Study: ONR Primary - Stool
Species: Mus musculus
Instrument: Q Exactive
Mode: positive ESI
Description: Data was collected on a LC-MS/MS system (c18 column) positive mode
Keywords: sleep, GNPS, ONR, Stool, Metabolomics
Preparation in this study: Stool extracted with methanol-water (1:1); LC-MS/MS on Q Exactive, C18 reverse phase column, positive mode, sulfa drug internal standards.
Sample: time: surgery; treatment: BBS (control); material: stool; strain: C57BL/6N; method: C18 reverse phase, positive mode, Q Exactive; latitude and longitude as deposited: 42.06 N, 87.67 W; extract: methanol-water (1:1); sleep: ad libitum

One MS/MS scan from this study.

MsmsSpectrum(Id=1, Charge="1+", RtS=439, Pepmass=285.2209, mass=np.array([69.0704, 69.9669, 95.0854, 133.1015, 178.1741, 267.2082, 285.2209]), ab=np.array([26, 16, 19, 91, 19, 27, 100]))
Composition C20H29O+; not identified further. (p = 0.98).
Fragment ions: m/z 69.0704 C5H9+; m/z 95.0854 C7H11+; m/z 133.1015 C10H13+; m/z 285.2209 C20H29O+ precursor
Possible structures for C20H28O [M+H]+ (probability): CC1CC2=CC(=O)CCC2C2C(C)CC3(C)CCC=C3C12: 17%; CC1=CCC2CC1C(c1ccc(C(C)C)cc1)OC2(C)C: 5%; not listed: 78%
